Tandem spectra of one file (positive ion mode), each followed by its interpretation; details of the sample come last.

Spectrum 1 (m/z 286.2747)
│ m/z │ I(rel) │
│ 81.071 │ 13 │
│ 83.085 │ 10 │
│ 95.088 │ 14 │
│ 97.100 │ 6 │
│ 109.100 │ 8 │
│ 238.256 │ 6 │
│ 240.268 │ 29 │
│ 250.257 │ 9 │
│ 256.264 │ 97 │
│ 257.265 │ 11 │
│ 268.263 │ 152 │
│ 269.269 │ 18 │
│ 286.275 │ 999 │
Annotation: Ion C17H36NO2+, likely [M+H]+ of C17H35NO2; structure open. Elutes at 4.0 min.
Possible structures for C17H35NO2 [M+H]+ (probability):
- 3-dehydro-15-methylhexadecasphinganine, CC(C)CCCCCCCCCCCC(=O)C(N)CO (0.16)
- 2-amino-1-hydroxyheptadecan-3-one, CCCCCCCCCCCCCCC(=O)C(N)CO (0.07)
- none of these (0.77)
Peaks:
- 83.085 = C6H11+
- 97.100 = C7H13+
- 109.100 = C8H13+
- 240.268 = C16H34N+ loss of CH2O2
- 256.264 = C16H34NO+ loss of CH2O
- 268.263 = C17H34NO+ loss of H2O
- 286.275 = C17H36NO2+ precursor

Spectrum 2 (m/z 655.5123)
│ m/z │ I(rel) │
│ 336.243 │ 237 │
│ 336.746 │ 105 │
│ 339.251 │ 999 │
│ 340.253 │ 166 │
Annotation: Lipid MG 15:0 (C18H36O4, [2M+Na]+); chains and positions are not fixed. Another ion of the same compound would help confirm this. Elutes at 5.6 min.

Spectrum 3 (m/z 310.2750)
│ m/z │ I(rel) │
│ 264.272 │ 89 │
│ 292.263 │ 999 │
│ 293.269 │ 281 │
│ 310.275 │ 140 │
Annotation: The ion is C19H36NO2+. Elutes at 5.5 min.
Peaks:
- 292.263 = C19H34NO+ loss of H2O
- 310.275 = C19H36NO2+ precursor

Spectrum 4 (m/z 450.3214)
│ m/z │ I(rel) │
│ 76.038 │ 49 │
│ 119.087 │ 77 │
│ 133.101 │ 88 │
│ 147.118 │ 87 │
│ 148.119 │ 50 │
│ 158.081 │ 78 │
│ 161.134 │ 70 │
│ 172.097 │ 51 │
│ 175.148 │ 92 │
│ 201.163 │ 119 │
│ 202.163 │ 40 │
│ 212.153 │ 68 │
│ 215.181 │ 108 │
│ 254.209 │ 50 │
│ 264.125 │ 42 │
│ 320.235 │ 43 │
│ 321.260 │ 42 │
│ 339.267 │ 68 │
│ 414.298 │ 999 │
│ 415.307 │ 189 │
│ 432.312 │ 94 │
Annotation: glycodeoxycholic acid, CC(CCC(=O)NCC(=O)O)C1CCC2C3CCC4CC(O)CCC4(C)C3CC(O)C12C or a close isomer (C26H43NO5, [M+H]+). Likely class: Steroids and steroid derivatives. Elutes at 3.6 min.
Possible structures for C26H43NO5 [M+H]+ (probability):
- glycodeoxycholic acid, CC(CCC(=O)NCC(=O)O)C1CCC2C3CCC4CC(O)CCC4(C)C3CC(O)C12C (0.46)
- Glycoursodeoxycholic acid, CC(CCC(=O)NCC(=O)O)C1CCC2C3C(O)CC4CC(O)CCC4(C)C3CCC12C (0.08)
- none of these (0.46)
Peaks:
- 76.038 = C2H6NO2+
- 133.101 = C10H13+
- 158.081 = C7H12NO3+
- 172.097 = C8H14NO3+
- 175.148 = C13H19+
- 201.163 = C15H21+
- 254.209 = C15H28NO2+
- 320.235 = C23H30N+
- 339.267 = C24H35O+
- 414.298 = C26H40NO3+ loss of 2 H2O
- 415.307 = C26H41NO3+•
- 432.312 = C26H42NO4+ loss of H2O

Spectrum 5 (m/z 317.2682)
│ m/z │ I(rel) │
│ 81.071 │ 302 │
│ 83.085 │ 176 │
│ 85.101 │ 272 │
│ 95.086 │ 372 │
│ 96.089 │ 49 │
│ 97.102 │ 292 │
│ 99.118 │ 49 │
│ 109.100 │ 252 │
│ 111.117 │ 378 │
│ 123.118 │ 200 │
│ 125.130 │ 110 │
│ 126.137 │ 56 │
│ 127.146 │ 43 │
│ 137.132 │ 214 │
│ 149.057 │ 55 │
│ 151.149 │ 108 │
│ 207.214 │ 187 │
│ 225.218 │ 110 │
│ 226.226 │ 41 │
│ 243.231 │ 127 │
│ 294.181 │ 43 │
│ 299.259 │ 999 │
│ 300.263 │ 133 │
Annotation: Lipid MG 15:0 (C18H36O4, [M+H]+); chains and positions are not fixed. Elutes at 5.5 min.
Peaks:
- 83.085 = C6H11+
- 85.101 = C6H13+
- 95.086 = C7H11+
- 97.102 = C7H13+
- 109.100 = C8H13+
- 111.117 = C8H15+
- 137.132 = C10H17+
- 243.231 = C15H31O2+ loss of C3H6O2
- 299.259 = C18H35O3+ loss of H2O

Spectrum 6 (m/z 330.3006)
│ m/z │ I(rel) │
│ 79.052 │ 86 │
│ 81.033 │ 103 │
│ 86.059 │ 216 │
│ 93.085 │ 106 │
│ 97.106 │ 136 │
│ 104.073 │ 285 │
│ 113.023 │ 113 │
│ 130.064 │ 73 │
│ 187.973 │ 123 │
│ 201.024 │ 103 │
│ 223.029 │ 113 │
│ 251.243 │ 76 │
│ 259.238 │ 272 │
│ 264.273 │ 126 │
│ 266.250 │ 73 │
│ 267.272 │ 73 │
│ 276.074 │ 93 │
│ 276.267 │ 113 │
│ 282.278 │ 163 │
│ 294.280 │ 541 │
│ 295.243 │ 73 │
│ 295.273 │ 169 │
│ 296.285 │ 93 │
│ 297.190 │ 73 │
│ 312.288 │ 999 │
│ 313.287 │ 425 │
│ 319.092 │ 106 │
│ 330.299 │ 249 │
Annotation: The ion is C19H40NO3+. Elutes at 4.1 min.
Possible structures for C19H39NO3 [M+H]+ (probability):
- Penaresidin B, CC(C)CC(O)CCCCCCCCCCC1NC(CO)C1O (0.07)
- Penaresidin A, CCC(C)C(O)CCCCCCCCCCC1NC(CO)C1O (0.04)
- none of these (0.89)
Peaks:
- 81.033 = C5H5O+
- 86.059 = C4H8NO+
- 276.267 = C19H34N+ loss of 3 H2O
- 282.278 = C18H36NO+ loss of CH4O2
- 294.280 = C19H36NO+ loss of 2 H2O
- 312.288 = C19H38NO2+ loss of H2O
- 330.299 = C19H40NO3+ precursor

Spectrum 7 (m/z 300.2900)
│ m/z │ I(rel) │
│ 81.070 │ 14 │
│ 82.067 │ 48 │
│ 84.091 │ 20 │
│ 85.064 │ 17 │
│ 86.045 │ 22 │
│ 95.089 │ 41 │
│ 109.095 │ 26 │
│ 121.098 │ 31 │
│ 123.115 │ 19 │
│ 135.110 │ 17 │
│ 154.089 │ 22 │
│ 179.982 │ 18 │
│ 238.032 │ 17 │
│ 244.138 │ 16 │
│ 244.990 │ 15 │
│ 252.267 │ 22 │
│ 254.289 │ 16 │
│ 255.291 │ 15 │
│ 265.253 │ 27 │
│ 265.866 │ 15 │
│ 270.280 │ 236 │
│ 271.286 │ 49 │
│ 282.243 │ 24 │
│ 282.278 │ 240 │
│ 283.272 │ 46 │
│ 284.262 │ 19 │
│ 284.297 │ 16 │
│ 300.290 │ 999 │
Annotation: The ion is C18H38NO2+. Elutes at 4.4 min.
Peaks:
- 81.070 = C6H9+
- 85.064 = C5H9O+
- 123.115 = C9H15+
- 252.267 = C17H34N+ loss of CH4O2
- 265.253 = C18H33O+ loss of H2O + NH3
- 270.280 = C17H36NO+ loss of CH2O
- 282.278 = C18H36NO+ loss of H2O
- 300.290 = C18H38NO2+ precursor

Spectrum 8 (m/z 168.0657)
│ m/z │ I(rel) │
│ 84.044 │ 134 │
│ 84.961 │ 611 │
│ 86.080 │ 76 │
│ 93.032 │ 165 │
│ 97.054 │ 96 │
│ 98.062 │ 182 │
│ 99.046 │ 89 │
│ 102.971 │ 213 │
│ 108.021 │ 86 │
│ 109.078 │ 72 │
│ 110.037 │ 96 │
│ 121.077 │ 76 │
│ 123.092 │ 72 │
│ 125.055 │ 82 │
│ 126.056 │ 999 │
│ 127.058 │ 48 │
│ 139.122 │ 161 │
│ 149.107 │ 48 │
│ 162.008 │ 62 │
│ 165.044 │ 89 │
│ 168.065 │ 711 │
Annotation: Ion C8H10NO3+, likely [M+H]+ of C8H9NO3; structure open. Elutes at 1.8 min.
Peaks:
- 84.044 = C4H6NO+ loss of C4H4O2
- 93.032 = C6H5O+ loss of C2H5NO2
- 126.056 = C6H8NO2+ loss of C2H2O
- 168.065 = C8H10NO3+ precursor

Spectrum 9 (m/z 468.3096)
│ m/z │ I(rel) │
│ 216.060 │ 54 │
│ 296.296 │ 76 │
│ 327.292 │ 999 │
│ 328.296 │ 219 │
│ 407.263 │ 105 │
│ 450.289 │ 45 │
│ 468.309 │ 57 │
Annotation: Level 3: LPE 17:0 | C22H46NO7P | [M+H]+. Elutes at 5.0 min.
Peaks:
- 296.296 = C19H38NO+
- 468.309 = C22H47NO7P+ precursor

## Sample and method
Source given for the study: Homo sapiens
Mass spectrometer: maXis
Study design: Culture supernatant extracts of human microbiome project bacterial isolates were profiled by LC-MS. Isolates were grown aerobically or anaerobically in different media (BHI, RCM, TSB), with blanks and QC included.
Sample metadata: strain: Prevotella buccae D17; material: culture supernatant; method: C18 reverse phase, positive ESI, maXis Impact HD; extract: SPE, 100% methanol elution; medium: reinforced clostridial medium; setting: anaerobic
Project: HMP cultures full set
Accession: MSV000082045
